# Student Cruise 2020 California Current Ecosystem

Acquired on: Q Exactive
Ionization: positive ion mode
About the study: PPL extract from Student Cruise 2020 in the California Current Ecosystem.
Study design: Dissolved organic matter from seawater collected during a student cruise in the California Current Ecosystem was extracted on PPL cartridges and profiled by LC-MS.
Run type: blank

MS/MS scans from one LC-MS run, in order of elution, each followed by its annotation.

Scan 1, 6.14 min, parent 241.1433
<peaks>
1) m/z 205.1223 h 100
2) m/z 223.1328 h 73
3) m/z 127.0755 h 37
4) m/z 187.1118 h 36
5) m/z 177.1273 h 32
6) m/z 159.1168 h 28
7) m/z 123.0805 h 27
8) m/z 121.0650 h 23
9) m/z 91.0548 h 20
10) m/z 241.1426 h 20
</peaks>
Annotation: Ion formula C13H21O4+; adduct and structure open.
Peak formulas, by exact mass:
241.1426 precursor
223.1328 C13H19O3+ loss of H2O
205.1223 C13H17O2+ loss of 2 H2O
187.1118 C13H15O+ loss of 3 H2O
177.1273 C12H17O+ loss of CH2O2 + H2O
159.1168 C12H15+ loss of CH6O4
127.0755 C7H11O2+
123.0805 C8H11O+
121.0650 C8H9O+
91.0548 C7H7+

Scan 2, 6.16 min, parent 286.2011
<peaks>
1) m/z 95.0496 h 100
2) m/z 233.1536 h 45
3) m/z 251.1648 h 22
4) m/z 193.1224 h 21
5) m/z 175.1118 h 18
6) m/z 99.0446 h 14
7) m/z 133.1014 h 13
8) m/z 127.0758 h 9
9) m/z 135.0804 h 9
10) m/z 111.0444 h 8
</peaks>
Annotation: Ion C15H28NO4+, likely [M+NH4]+ of C15H24O4; structure open.
Peak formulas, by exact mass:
251.1648 C15H23O3+ loss of H2O + NH3
233.1536 C15H21O2+ loss of 2 H2O + NH3
193.1224 C12H17O2+ loss of C3H11NO2
175.1118 C12H15O+
135.0804 C9H11O+
133.1014 C10H13+
127.0758 C7H11O2+
111.0444 C6H7O2+
99.0446 C5H7O2+
95.0496 C6H7O+

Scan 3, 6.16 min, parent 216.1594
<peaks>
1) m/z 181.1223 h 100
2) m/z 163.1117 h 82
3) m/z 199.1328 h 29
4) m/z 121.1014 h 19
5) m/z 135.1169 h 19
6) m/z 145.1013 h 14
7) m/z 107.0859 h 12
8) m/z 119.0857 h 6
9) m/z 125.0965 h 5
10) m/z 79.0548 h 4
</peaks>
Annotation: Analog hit: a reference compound | CC(C)(O)C1CC=C(CCO)C(O)C1 | [M+NH4]+ | delta -2.0157 | -H2. (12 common, 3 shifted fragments) Likely C11H18O3, observed as [M+NH4]+. Reads as two fewer hydrogens (one more ring or double bond). The scaffold is a hypothesis.
Peak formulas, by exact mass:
181.1223 C11H17O2+ loss of H2O + NH3
163.1117 C11H15O+ loss of 2 H2O + NH3
145.1013 C11H13+ loss of H9NO3
125.0965 C8H13O+ loss of C3H9NO2
119.0857 C9H11+ loss of C2H11NO3
107.0859 C8H11+
79.0548 C6H7+

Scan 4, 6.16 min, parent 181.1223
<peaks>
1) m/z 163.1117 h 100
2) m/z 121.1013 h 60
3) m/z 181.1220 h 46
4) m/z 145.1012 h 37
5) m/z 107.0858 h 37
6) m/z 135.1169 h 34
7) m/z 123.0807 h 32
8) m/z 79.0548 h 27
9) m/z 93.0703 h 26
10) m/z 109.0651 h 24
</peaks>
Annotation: Ion formula C11H17O2+; adduct and structure open. Likely class: Benzofurans. Possibly formed in the source. Possibly an in-source product of 3.
Peak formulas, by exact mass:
181.1220 precursor
163.1117 C11H15O+ loss of H2O
145.1012 C11H13+ loss of 2 H2O
135.1169 C10H15+ loss of CH2O2
123.0807 C8H11O+ loss of C3H6O
109.0651 C7H9O+ loss of C4H8O
107.0858 C8H11+ loss of C3H6O2
93.0703 C7H9+ loss of C4H8O2
79.0548 C6H7+

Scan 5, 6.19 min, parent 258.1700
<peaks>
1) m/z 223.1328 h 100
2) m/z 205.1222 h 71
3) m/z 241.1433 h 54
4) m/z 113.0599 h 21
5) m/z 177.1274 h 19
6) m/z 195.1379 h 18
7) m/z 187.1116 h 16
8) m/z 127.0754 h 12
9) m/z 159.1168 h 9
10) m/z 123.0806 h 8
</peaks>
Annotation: Ion C13H24NO4+, likely [M+NH4]+ of C13H20O4; structure open.
Peak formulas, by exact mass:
241.1433 C13H21O4+ loss of NH3
223.1328 C13H19O3+ loss of H2O + NH3
205.1222 C13H17O2+ loss of 2 H2O + NH3
195.1379 C12H19O2+ loss of CH5NO2
187.1116 C13H15O+ loss of H9NO3
177.1274 C12H17O+ loss of CH7NO3
159.1168 C12H15+ loss of CH9NO4
127.0754 C7H11O2+
123.0806 C8H11O+
113.0599 C6H9O2+

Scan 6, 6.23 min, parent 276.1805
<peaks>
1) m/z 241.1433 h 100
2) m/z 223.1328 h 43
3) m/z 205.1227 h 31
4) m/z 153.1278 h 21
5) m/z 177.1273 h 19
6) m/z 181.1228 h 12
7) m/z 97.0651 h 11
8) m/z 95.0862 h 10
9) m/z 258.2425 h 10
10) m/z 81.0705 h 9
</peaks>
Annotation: Ion C13H26NO5+, likely [M+NH4]+ of C13H22O5; structure open.
Peak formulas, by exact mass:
241.1433 C13H21O4+ loss of H2O + NH3
223.1328 C13H19O3+ loss of 2 H2O + NH3
205.1227 C13H17O2+ loss of H9NO3
181.1228 C11H17O2+ loss of C2H9NO3
177.1273 C12H17O+ loss of CH9NO4
153.1278 C10H17O+
97.0651 C6H9O+
95.0862 C7H11+
81.0705 C6H9+

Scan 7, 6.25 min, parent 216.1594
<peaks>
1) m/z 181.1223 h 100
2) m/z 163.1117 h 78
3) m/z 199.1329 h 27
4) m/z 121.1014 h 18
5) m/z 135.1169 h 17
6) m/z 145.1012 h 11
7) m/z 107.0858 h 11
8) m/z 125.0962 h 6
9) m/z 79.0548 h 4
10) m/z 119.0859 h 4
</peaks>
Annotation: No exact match. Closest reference: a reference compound, CC(C)(O)C1CC=C(CCO)C(O)C1 ([M+NH4]+ 218.1751), shifted by -2.0157 (-H2). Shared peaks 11, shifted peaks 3. So [M+NH4]+ of C11H18O3. The scaffold is a hypothesis.
Peak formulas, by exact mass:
181.1223 C11H17O2+ loss of H2O + NH3
163.1117 C11H15O+ loss of 2 H2O + NH3
145.1012 C11H13+ loss of H9NO3
125.0962 C8H13O+ loss of C3H9NO2
119.0859 C9H11+ loss of C2H11NO3
107.0858 C8H11+
79.0548 C6H7+

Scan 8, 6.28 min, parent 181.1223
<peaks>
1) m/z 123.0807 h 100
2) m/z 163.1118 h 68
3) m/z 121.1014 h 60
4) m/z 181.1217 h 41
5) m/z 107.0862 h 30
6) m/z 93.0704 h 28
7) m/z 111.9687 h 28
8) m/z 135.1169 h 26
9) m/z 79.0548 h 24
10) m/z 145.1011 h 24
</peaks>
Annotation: Ion formula C11H17O2+; adduct and structure open. Possibly formed in the source.
Peak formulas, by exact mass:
181.1217 precursor
163.1118 C11H15O+ loss of H2O
145.1011 C11H13+ loss of 2 H2O
135.1169 C10H15+ loss of CH2O2
123.0807 C8H11O+ loss of C3H6O
107.0862 C8H11+ loss of C3H6O2
93.0704 C7H9+ loss of C4H8O2
79.0548 C6H7+

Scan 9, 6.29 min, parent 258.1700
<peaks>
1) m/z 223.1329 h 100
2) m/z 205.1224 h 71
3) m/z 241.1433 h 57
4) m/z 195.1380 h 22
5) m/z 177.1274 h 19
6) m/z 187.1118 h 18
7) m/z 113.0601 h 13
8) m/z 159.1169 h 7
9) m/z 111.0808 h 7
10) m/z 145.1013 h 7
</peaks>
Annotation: Ion C13H24NO4+, likely [M+NH4]+ of C13H20O4; structure open.
Peak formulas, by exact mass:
241.1433 C13H21O4+ loss of NH3
223.1329 C13H19O3+ loss of H2O + NH3
205.1224 C13H17O2+ loss of 2 H2O + NH3
195.1380 C12H19O2+ loss of CH5NO2
187.1118 C13H15O+ loss of H9NO3
177.1274 C12H17O+ loss of CH7NO3
159.1169 C12H15+ loss of CH9NO4
145.1013 C11H13+
113.0601 C6H9O2+
111.0808 C7H11O+

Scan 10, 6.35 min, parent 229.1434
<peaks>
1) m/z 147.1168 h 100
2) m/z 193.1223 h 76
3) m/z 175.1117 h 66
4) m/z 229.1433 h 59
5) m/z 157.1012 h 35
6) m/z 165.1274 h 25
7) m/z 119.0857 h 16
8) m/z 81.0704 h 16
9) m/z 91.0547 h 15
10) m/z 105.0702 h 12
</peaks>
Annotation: Ion formula C12H21O4+; adduct and structure open.
Peak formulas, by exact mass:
229.1433 precursor
193.1223 C12H17O2+ loss of 2 H2O
175.1117 C12H15O+ loss of 3 H2O
165.1274 C11H17O+ loss of CH2O2 + H2O
157.1012 C12H13+ loss of H8O4
147.1168 C11H15+ loss of CH6O4
119.0857 C9H11+
105.0702 C8H9+
91.0547 C7H7+
81.0704 C6H9+

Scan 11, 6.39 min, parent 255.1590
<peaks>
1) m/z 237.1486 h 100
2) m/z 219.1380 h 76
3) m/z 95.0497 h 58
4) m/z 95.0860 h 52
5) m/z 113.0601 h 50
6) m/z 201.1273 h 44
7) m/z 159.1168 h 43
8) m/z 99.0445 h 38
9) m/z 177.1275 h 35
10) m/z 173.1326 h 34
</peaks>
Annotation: Ion formula C14H23O4+; adduct and structure open.
Peak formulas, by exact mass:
237.1486 C14H21O3+ loss of H2O
219.1380 C14H19O2+ loss of 2 H2O
201.1273 C14H17O+ loss of 3 H2O
177.1275 C12H17O+ loss of C2H6O3
173.1326 C13H17+ loss of CH6O4
159.1168 C12H15+ loss of C2H8O4
113.0601 C6H9O2+
99.0445 C5H7O2+
95.0860 C7H11+
95.0497 C6H7O+

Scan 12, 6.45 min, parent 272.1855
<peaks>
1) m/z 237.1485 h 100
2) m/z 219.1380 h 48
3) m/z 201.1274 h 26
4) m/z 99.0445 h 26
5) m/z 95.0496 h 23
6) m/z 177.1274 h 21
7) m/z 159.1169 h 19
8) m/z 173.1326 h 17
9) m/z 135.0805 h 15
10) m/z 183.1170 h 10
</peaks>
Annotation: Ion C14H26NO4+, likely [M+NH4]+ of C14H22O4; structure open.
Peak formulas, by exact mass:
237.1485 C14H21O3+ loss of H2O + NH3
219.1380 C14H19O2+ loss of 2 H2O + NH3
201.1274 C14H17O+ loss of H9NO3
183.1170 C14H15+ loss of H11NO4
177.1274 C12H17O+ loss of C2H9NO3
173.1326 C13H17+ loss of CH9NO4
159.1169 C12H15+
135.0805 C9H11O+
99.0445 C5H7O2+
95.0496 C6H7O+

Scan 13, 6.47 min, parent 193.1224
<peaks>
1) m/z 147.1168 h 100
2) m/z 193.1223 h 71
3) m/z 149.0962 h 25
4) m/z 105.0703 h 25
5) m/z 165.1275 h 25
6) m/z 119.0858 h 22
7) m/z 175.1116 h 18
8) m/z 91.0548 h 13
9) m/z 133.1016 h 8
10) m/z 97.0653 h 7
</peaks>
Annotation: Ion formula C12H17O2+; adduct and structure open. Possibly formed in the source.
Peak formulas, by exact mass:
193.1223 precursor
175.1116 C12H15O+ loss of H2O
165.1275 C11H17O+ loss of CO
149.0962 C10H13O+ loss of C2H4O
147.1168 C11H15+ loss of CH2O2
133.1016 C10H13+ loss of C2H4O2
119.0858 C9H11+ loss of C3H6O2
105.0703 C8H9+ loss of C4H8O2
97.0653 C6H9O+ loss of C6H8O
91.0548 C7H7+

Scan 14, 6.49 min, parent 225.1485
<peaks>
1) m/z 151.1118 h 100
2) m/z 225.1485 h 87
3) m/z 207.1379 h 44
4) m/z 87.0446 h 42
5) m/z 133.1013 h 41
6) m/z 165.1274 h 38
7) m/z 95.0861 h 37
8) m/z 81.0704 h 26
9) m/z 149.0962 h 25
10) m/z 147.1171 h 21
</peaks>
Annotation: Ion formula C13H21O3+; adduct and structure open.
Peak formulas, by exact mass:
225.1485 precursor
207.1379 C13H19O2+ loss of H2O
165.1274 C11H17O+ loss of C2H4O2
151.1118 C10H15O+ loss of C3H6O2
149.0962 C10H13O+ loss of C3H8O2
147.1171 C11H15+ loss of C2H6O3
133.1013 C10H13+ loss of C3H8O3
95.0861 C7H11+
87.0446 C4H7O2+
81.0704 C6H9+

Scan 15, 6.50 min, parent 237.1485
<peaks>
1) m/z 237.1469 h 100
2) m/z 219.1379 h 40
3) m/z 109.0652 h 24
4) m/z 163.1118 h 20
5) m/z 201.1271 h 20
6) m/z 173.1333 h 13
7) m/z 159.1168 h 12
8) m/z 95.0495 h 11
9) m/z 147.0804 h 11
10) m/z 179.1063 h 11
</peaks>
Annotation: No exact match. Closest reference: Dihydroartemisinin, CC1CCC2C(C)C(O)OC3OC4(C)CCC1C32OO4 ([M+H-2H2O]+ 249.1485), shifted by -12.0000 (-C). 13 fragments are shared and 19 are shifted. Ion formula C14H21O3+. The link is tentative. Co-elutes with 12, which gives this ion as a fragment: possibly formed in the source.
Peak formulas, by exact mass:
237.1469 precursor
219.1379 C14H19O2+ loss of H2O
201.1271 C14H17O+ loss of 2 H2O
179.1063 C11H15O2+ loss of C3H6O
173.1333 C13H17+ loss of CH2O2 + H2O
163.1118 C11H15O+ loss of C3H6O2
159.1168 C12H15+ loss of C2H6O3
147.0804 C10H11O+ loss of C4H10O2
109.0652 C7H9O+
95.0495 C6H7O+

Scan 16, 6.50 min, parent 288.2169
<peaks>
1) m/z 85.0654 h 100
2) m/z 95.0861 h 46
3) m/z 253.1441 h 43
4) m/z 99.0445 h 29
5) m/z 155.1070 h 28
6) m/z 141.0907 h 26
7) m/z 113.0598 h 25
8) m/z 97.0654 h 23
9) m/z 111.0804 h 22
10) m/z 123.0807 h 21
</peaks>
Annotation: Ion C15H30NO4+, likely [M+NH4]+ of C15H26O4; structure open.
Peak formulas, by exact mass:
155.1070 C9H15O2+
141.0907 C8H13O2+
123.0807 C8H11O+
113.0598 C6H9O2+
111.0804 C7H11O+
99.0445 C5H7O2+
97.0654 C6H9O+
95.0861 C7H11+
85.0654 C5H9O+

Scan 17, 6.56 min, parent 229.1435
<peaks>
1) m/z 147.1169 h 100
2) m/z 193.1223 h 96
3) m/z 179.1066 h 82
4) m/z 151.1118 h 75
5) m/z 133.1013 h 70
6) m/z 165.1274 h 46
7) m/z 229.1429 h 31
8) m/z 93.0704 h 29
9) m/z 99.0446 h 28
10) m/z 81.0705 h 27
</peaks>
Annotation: Ion C12H21O4+, likely [M+H]+ of C12H20O4; structure open.
Peak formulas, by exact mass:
229.1429 precursor
193.1223 C12H17O2+ loss of 2 H2O
179.1066 C11H15O2+ loss of CH6O2
165.1274 C11H17O+ loss of CH2O2 + H2O
151.1118 C10H15O+ loss of C2H6O3
147.1169 C11H15+ loss of CH6O4
133.1013 C10H13+ loss of C2H8O4
99.0446 C5H7O2+
93.0704 C7H9+
81.0705 C6H9+

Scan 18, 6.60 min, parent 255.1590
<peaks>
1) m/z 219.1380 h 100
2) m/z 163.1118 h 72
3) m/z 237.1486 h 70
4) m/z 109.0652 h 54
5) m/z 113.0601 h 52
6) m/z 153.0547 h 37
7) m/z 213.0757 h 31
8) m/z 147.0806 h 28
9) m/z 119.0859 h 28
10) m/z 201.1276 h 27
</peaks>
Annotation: Ion formula C14H23O4+; adduct and structure open.
Peak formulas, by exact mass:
237.1486 C14H21O3+ loss of H2O
219.1380 C14H19O2+ loss of 2 H2O
201.1276 C14H17O+ loss of 3 H2O
163.1118 C11H15O+ loss of C3H8O3
153.0547 C8H9O3+
119.0859 C9H11+
113.0601 C6H9O2+
109.0652 C7H9O+

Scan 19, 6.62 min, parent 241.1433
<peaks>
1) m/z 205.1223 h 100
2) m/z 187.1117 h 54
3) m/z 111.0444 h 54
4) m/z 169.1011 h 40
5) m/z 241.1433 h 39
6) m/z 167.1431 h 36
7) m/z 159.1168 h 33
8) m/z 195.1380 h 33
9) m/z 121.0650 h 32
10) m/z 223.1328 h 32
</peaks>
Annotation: Ion formula C13H21O4+; adduct and structure open.
Peak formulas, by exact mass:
241.1433 precursor
223.1328 C13H19O3+ loss of H2O
205.1223 C13H17O2+ loss of 2 H2O
195.1380 C12H19O2+ loss of CH2O2
187.1117 C13H15O+ loss of 3 H2O
169.1011 C13H13+ loss of H8O4
167.1431 C11H19O+ loss of C2H2O3
159.1168 C12H15+ loss of CH6O4
121.0650 C8H9O+
111.0444 C6H7O2+

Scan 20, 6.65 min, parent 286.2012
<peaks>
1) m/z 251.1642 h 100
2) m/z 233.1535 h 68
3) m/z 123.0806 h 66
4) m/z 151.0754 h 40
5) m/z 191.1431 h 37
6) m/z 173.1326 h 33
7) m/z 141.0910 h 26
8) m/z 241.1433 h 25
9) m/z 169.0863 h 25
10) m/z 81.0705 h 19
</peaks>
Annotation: Ion formula C15H28NO4+; adduct and structure open.
Peak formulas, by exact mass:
251.1642 C15H23O3+ loss of H2O + NH3
241.1433 C13H21O4+ loss of C2H7N
233.1535 C15H21O2+ loss of 2 H2O + NH3
191.1431 C13H19O+ loss of C2H9NO3
173.1326 C13H17+
169.0863 C9H13O3+
151.0754 C9H11O2+
141.0910 C8H13O2+
123.0806 C8H11O+
81.0705 C6H9+

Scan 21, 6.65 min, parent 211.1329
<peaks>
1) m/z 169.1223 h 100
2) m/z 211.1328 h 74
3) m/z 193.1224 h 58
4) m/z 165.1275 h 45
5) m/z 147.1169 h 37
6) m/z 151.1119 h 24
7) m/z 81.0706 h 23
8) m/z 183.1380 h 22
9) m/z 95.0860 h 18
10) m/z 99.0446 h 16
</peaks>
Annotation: Ion C12H19O3+, likely [M+H]+ of C12H18O3; structure open.
Peak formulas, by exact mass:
211.1328 precursor
193.1224 C12H17O2+ loss of H2O
183.1380 C11H19O2+ loss of CO
169.1223 C10H17O2+ loss of C2H2O
165.1275 C11H17O+ loss of CH2O2
151.1119 C10H15O+ loss of C2H4O2
147.1169 C11H15+ loss of CH2O2 + H2O
99.0446 C5H7O2+
95.0860 C7H11+
81.0706 C6H9+

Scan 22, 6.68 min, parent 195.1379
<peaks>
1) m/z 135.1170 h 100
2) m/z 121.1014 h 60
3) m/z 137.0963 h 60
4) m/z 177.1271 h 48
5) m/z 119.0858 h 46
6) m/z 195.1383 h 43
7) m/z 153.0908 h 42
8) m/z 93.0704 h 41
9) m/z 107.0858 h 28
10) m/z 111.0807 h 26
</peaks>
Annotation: Ion formula C12H19O2+; adduct and structure open. Co-elutes with 19, which gives this ion as a fragment: possibly formed in the source.
Peak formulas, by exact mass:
195.1383 precursor
177.1271 C12H17O+ loss of H2O
153.0908 C9H13O2+ loss of C3H6
137.0963 C9H13O+ loss of C3H6O
135.1170 C10H15+ loss of C2H4O2
119.0858 C9H11+ loss of C3H8O2
111.0807 C7H11O+ loss of C5H8O
107.0858 C8H11+ loss of C4H8O2
93.0704 C7H9+

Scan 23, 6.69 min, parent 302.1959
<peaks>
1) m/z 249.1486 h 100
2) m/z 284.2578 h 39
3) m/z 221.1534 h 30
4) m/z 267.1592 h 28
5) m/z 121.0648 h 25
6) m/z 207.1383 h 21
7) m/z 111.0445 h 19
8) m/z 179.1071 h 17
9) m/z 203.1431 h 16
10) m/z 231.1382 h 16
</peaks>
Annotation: Ion C15H28NO5+, likely [M+NH4]+ of C15H24O5; structure open.
Peak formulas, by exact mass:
267.1592 C15H23O4+ loss of H2O + NH3
249.1486 C15H21O3+ loss of 2 H2O + NH3
231.1382 C15H19O2+ loss of H9NO3
221.1534 C14H21O2+ loss of CH7NO3
207.1383 C13H19O2+ loss of C2H9NO3
203.1431 C14H19O+ loss of CH9NO4
121.0648 C8H9O+
111.0445 C6H7O2+

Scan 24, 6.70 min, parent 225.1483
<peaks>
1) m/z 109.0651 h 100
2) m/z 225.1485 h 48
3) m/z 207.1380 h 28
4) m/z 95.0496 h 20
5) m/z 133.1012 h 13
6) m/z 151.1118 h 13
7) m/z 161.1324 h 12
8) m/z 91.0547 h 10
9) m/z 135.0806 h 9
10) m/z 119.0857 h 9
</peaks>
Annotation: Ion C13H21O3+, likely [M+H]+ of C13H20O3; structure open.
Peak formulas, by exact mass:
225.1485 precursor
207.1380 C13H19O2+ loss of H2O
161.1324 C12H17+ loss of CH2O2 + H2O
151.1118 C10H15O+ loss of C3H6O2
135.0806 C9H11O+ loss of C4H10O2
133.1012 C10H13+ loss of C3H8O3
119.0857 C9H11+
109.0651 C7H9O+
95.0496 C6H7O+
91.0547 C7H7+

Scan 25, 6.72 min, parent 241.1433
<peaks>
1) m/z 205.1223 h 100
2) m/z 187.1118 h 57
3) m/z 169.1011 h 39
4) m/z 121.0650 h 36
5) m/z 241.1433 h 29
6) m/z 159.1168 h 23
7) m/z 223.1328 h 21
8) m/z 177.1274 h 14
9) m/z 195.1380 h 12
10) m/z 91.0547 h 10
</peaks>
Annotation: Ion formula C13H21O4+; adduct and structure open.
Peak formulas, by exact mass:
241.1433 precursor
223.1328 C13H19O3+ loss of H2O
205.1223 C13H17O2+ loss of 2 H2O
195.1380 C12H19O2+ loss of CH2O2
187.1118 C13H15O+ loss of 3 H2O
177.1274 C12H17O+ loss of CH2O2 + H2O
169.1011 C13H13+ loss of H8O4
159.1168 C12H15+ loss of CH6O4
121.0650 C8H9O+
91.0547 C7H7+

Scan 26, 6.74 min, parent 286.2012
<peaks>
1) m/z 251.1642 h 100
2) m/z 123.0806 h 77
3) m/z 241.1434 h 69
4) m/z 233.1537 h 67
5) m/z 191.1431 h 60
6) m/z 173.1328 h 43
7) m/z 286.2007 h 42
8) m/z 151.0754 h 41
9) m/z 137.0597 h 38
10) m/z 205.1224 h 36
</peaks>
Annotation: Ion formula C15H28NO4+; adduct and structure open.
Peak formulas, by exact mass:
286.2007 precursor
251.1642 C15H23O3+ loss of H2O + NH3
241.1434 C13H21O4+ loss of C2H7N
233.1537 C15H21O2+ loss of 2 H2O + NH3
205.1224 C13H17O2+ loss of C2H11NO2
191.1431 C13H19O+ loss of C2H9NO3
173.1328 C13H17+
151.0754 C9H11O2+
137.0597 C8H9O2+
123.0806 C8H11O+

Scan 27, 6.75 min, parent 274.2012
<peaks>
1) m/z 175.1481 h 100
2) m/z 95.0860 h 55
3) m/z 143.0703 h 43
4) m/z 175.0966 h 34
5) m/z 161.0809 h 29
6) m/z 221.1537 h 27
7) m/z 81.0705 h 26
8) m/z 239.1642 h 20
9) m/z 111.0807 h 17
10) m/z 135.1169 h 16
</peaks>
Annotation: Ion formula C14H28NO4+; adduct and structure open.
Peak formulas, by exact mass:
239.1642 C14H23O3+ loss of H2O + NH3
221.1537 C14H21O2+ loss of 2 H2O + NH3
175.1481 C13H19+ loss of CH9NO4
175.0966 C8H15O4+ loss of C6H13N
161.0809 C7H13O4+
143.0703 C7H11O3+
135.1169 C10H15+
111.0807 C7H11O+
95.0860 C7H11+
81.0705 C6H9+

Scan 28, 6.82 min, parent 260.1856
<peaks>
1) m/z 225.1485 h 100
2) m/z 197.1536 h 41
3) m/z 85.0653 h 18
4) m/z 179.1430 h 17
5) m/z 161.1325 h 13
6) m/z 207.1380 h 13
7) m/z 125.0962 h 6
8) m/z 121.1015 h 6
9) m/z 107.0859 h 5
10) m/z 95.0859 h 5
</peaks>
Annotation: Ion formula C13H26NO4+; adduct and structure open.
Peak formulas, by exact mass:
225.1485 C13H21O3+ loss of H2O + NH3
207.1380 C13H19O2+ loss of 2 H2O + NH3
197.1536 C12H21O2+ loss of CH5NO2
179.1430 C12H19O+ loss of CH7NO3
161.1325 C12H17+ loss of CH9NO4
125.0962 C8H13O+
107.0859 C8H11+
95.0859 C7H11+
85.0653 C5H9O+

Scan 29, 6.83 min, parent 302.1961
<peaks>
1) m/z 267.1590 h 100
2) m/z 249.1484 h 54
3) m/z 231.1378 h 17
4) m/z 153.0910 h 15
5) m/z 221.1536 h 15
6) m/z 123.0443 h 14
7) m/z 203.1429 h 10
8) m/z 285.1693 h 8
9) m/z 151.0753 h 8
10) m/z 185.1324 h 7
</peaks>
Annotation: Ion C15H28NO5+, likely [M+NH4]+ of C15H24O5; structure open.
Peak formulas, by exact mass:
267.1590 C15H23O4+ loss of H2O + NH3
249.1484 C15H21O3+ loss of 2 H2O + NH3
231.1378 C15H19O2+ loss of H9NO3
221.1536 C14H21O2+ loss of CH7NO3
203.1429 C14H19O+ loss of CH9NO4
185.1324 C14H17+
153.0910 C9H13O2+
151.0753 C9H11O2+
123.0443 C7H7O2+

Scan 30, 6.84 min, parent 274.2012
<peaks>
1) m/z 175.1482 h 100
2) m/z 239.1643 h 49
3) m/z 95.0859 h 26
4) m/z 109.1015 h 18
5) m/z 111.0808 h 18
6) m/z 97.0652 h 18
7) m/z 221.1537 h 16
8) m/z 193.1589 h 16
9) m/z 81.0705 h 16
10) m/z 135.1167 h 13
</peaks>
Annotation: Ion C14H28NO4+, likely [M+NH4]+ of C14H24O4; structure open.
Peak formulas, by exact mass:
239.1643 C14H23O3+ loss of H2O + NH3
221.1537 C14H21O2+ loss of 2 H2O + NH3
193.1589 C13H21O+ loss of CH7NO3
175.1482 C13H19+ loss of CH9NO4
135.1167 C10H15+
111.0808 C7H11O+
109.1015 C8H13+
97.0652 C6H9O+
95.0859 C7H11+
81.0705 C6H9+

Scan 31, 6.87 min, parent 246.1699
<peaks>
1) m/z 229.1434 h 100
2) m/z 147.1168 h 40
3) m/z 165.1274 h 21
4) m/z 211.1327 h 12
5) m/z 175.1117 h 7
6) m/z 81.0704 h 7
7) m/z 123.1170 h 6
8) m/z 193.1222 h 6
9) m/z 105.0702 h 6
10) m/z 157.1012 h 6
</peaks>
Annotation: Ion formula C12H24NO4+; adduct and structure open. Likely class: Fatty Acyls.
Peak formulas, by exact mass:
229.1434 C12H21O4+ loss of NH3
211.1327 C12H19O3+ loss of H2O + NH3
193.1222 C12H17O2+ loss of 2 H2O + NH3
175.1117 C12H15O+ loss of H9NO3
165.1274 C11H17O+ loss of CH7NO3
157.1012 C12H13+ loss of H11NO4
147.1168 C11H15+ loss of CH9NO4
123.1170 C9H15+
105.0702 C8H9+
81.0704 C6H9+

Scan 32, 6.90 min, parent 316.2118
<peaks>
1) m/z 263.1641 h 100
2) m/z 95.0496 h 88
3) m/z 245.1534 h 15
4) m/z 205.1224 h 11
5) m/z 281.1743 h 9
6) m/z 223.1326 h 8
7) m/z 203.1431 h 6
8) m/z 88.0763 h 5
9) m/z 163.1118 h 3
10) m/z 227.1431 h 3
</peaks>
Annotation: Ion C16H30NO5+, likely [M+NH4]+ of C16H26O5; structure open.
Peak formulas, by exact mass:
263.1641 C16H23O3+ loss of 2 H2O + NH3
245.1534 C16H21O2+ loss of H9NO3
223.1326 C13H19O3+ loss of C3H11NO2
205.1224 C13H17O2+
203.1431 C14H19O+
95.0496 C6H7O+

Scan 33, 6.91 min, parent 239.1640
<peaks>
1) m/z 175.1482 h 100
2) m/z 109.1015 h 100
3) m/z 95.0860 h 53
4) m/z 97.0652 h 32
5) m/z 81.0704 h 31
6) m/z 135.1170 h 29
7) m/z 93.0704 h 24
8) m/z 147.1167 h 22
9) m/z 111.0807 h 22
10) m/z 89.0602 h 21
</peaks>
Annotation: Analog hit: Brassylic acid | O=C(O)CCCCCCCCCCCC(=O)O | [M+H-H2O]+ | delta +12.0000 | +C. (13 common, 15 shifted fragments) Ion formula C14H23O3+. The formula is firmer than the structure.
Peak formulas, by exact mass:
175.1482 C13H19+ loss of CH2O2 + H2O
147.1167 C11H15+ loss of C3H8O3
135.1170 C10H15+
111.0807 C7H11O+
109.1015 C8H13+
97.0652 C6H9O+
95.0860 C7H11+
93.0704 C7H9+
81.0704 C6H9+

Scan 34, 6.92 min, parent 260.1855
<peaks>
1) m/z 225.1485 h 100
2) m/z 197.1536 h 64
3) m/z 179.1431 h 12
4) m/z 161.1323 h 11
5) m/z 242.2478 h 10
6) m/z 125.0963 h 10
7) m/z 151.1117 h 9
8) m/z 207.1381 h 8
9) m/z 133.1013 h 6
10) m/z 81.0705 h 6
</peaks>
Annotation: Ion C13H26NO4+, likely [M+NH4]+ of C13H22O4; structure open.
Peak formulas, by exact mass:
225.1485 C13H21O3+ loss of H2O + NH3
207.1381 C13H19O2+ loss of 2 H2O + NH3
197.1536 C12H21O2+ loss of CH5NO2
179.1431 C12H19O+ loss of CH7NO3
161.1323 C12H17+ loss of CH9NO4
151.1117 C10H15O+
133.1013 C10H13+
125.0963 C8H13O+
81.0705 C6H9+

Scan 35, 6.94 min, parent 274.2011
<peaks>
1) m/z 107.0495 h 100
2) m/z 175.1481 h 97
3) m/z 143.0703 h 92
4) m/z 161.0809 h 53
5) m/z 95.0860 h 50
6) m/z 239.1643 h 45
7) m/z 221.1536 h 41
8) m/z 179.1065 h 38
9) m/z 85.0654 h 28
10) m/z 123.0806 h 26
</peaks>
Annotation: Ion C14H28NO4+, likely [M+NH4]+ of C14H24O4; structure open.
Peak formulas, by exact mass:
239.1643 C14H23O3+ loss of H2O + NH3
221.1536 C14H21O2+ loss of 2 H2O + NH3
179.1065 C11H15O2+ loss of C3H13NO2
175.1481 C13H19+ loss of CH9NO4
161.0809 C7H13O4+
143.0703 C7H11O3+
123.0806 C8H11O+
107.0495 C7H7O+
95.0860 C7H11+
85.0654 C5H9O+

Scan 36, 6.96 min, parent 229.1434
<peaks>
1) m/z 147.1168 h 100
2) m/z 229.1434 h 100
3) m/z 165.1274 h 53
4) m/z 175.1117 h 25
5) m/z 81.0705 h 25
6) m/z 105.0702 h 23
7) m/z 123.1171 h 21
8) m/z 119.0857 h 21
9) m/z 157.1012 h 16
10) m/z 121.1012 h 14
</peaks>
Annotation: Tentative: FA 12:2;O2 (C12H20O4, [M+H]+).
Peak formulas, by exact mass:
229.1434 precursor
175.1117 C12H15O+ loss of 3 H2O
165.1274 C11H17O+ loss of CH2O2 + H2O
157.1012 C12H13+ loss of H8O4
147.1168 C11H15+ loss of CH6O4
123.1171 C9H15+
119.0857 C9H11+
105.0702 C8H9+
81.0705 C6H9+

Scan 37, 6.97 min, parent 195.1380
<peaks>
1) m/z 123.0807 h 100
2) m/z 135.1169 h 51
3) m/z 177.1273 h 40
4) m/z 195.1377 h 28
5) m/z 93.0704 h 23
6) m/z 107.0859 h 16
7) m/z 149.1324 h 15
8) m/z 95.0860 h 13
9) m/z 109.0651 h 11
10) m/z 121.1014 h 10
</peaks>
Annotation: Ion formula C12H19O2+; adduct and structure open.
Peak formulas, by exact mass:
195.1377 precursor
177.1273 C12H17O+ loss of H2O
149.1324 C11H17+ loss of CH2O2
135.1169 C10H15+ loss of C2H4O2
123.0807 C8H11O+ loss of C4H8O
109.0651 C7H9O+ loss of C5H10O
107.0859 C8H11+ loss of C4H8O2
95.0860 C7H11+
93.0704 C7H9+

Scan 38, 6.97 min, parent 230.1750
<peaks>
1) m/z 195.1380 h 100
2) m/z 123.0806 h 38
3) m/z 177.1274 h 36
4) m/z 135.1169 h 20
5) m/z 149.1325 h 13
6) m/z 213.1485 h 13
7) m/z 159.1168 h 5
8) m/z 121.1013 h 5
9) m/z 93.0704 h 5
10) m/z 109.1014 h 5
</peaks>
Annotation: Ion C12H24NO3+, likely [M+NH4]+ of C12H20O3; structure open.
Peak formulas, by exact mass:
213.1485 C12H21O3+ loss of NH3
195.1380 C12H19O2+ loss of H2O + NH3
177.1274 C12H17O+ loss of 2 H2O + NH3
159.1168 C12H15+ loss of H9NO3
149.1325 C11H17+ loss of CH7NO3
135.1169 C10H15+ loss of C2H9NO3
123.0806 C8H11O+
109.1014 C8H13+
93.0704 C7H9+
